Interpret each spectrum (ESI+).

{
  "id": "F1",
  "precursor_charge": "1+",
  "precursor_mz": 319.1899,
  "peaks": [[81.0704,128,"C6H9+"],[89.0238,110,"C3H5O3+"],[91.0547,999,"C7H7+"],[92.0580,88],[109.0650,70,"C7H9O+"],[127.0754,73,"C7H11O2+"],[145.0858,63,"C7H13O3+"],[155.0701,379,"C8H11O3+"],[156.0734,38],[211.1327,46,"C12H19O3+"]]
}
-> Ion C19H27O4+, likely [M+H]+ of C19H26O4; structure open. (p = 0.95). RT 5.5 min.
Possible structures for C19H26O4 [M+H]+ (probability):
- 2-O-benzyl 1-O-butyl cyclohexane-1,2-dicarboxylate, CCCCOC(=O)C1CCCCC1C(=O)OCc1ccccc1, p=0.18
- CC(C)COC(=O)C1CCCCC1C(=O)OCc1ccccc1, p=0.05
- not listed, p=0.77

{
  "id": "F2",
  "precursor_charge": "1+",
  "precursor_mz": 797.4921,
  "peaks": [[83.0861,198,"C6H11+"],[98.9845,112,"H4O4P+"],[101.0964,375,"C6H13O+"],[102.0997,24],[124.9999,38],[143.0103,131,"C2H8O5P+"],[199.0728,999,"C6H16O5P+"],[200.0762,72],[225.0883,26],[243.0991,35],[299.1614,754,"C12H28O6P+"],[300.1647,112],[399.2502,437,"C18H40O7P+"],[400.2535,99]]
}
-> Composition C36H79O14P2+; not identified further. (p = 0.93). RT 5.3 min.
Possible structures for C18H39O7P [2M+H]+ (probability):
- Tri(butoxyethyl)phosphate, CCCCOCCOP(=O)(OCCOCCCC)OCCOCCCC, p=0.30
- not listed, p=0.70

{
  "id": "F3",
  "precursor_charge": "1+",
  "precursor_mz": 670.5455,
  "peaks": [[83.0861,53,"C6H11+"],[85.1017,293,"C6H13+"],[87.0446,434,"C4H7O2+"],[89.0602,999],[90.0636,52],[97.1016,72,"C7H13+"],[99.1172,45,"C7H15+"],[111.1171,55,"C8H15+"],[115.0756,79,"C6H11O2+"],[117.0912,162,"C6H13O2+"],[131.0704,105,"C6H11O3+"],[131.1068,100,"C7H15O2+"],[133.0860,584],[177.1121,204],[221.1385,46],[283.2631,125,"C18H35O2+"],[625.4873,52,"C33H69O10+"],[670.5457,194,"C35H76NO10+ precursor"]]
}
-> Ion C35H76NO10+, likely [M+NH4]+ of C35H72O10; structure open. (p = 0.97). RT 5.9 min.
Possible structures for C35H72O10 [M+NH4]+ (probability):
- CCCCCCCCCCCCCCCCCOCCOCCOCCOCCOCCOCCOCCOCCOCCO, p=0.43
- CCCCCCCCCCCCCCCOCCOCCOCCOCCOCCOCCOCCOCCOCCOCC, p=0.05
- not listed, p=0.52

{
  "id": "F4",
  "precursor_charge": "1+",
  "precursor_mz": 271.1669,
  "peaks": [[84.9603,107],[124.0872,353,"C6H10N3+"],[148.0869,382,"C8H10N3+"],[149.0709,73],[155.9748,85],[189.1134,174,"C10H13N4+"],[190.0999,69],[192.9108,125],[213.1134,164,"C12H13N4+"],[220.9081,52],[230.1399,490,"C12H16N5+"],[231.1271,118],[231.1461,63],[238.9196,62],[248.9046,77],[254.1396,189,"C14H16N5+"],[266.9147,59],[271.1666,999,"C14H19N6+ precursor"]]
}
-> Composition C14H19N6+; not identified further. Another ion of the same compound would help confirm this. (p = 0.93). RT 7.8 min.

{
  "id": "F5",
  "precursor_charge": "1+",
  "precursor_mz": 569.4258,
  "peaks": [[85.1017,198,"C6H13+"],[87.0445,68,"C4H7O2+"],[89.0602,999,"C4H9O2+"],[90.0635,43],[97.1016,39],[99.1172,33],[117.0912,58,"C6H13O2+"],[133.0860,493,"C6H13O3+"],[134.0892,31],[155.1793,26],[177.1121,125,"C8H17O4+"],[227.2003,752,"C14H27O2+"],[228.2038,69],[243.2316,29]]
}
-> Composition C29H61O10+; not identified further. Class: Organooxygen compounds. (p = 0.96). RT 5.4 min.

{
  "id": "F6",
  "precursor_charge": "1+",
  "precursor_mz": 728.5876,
  "peaks": [[83.0862,45,"C6H11+"],[85.1017,194,"C6H13+"],[87.0446,174,"C4H7O2+"],[89.0602,999],[97.1026,82],[101.0600,95,"C5H9O2+"],[111.1184,48],[115.0755,74,"C6H11O2+"],[117.0912,208,"C6H13O2+"],[133.0859,519],[175.1326,57,"C9H19O3+"],[177.1120,185],[603.4438,753],[604.4475,337],[605.4490,75],[647.4738,65],[648.4736,221],[649.4771,70]]
}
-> Ion C38H82NO11+, likely [M+NH4]+ of C38H78O11; structure open. Class: Organooxygen compounds. (p = 0.94). RT 6.3 min.
Possible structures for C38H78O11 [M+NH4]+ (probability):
- CCCCCCCCCCCCCCCCCCOCCOCCOCCOCCOCCOCCOCCOCCOCCOCCO, p=0.43
- CCCCCCCCCCCCCCCCOCC(C)OCC(C)OCCOCCOCCOCCOCCOCCOCCOCCO (in silico), p=0.03
- not listed, p=0.54

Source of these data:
Listed for the study as a whole: Homo sapiens, environmental samples
MS platform: Orbitrap (Q-Exactive)
Study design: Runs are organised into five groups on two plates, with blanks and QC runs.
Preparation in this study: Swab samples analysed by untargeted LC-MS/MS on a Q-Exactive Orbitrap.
Sample metadata: material: swab
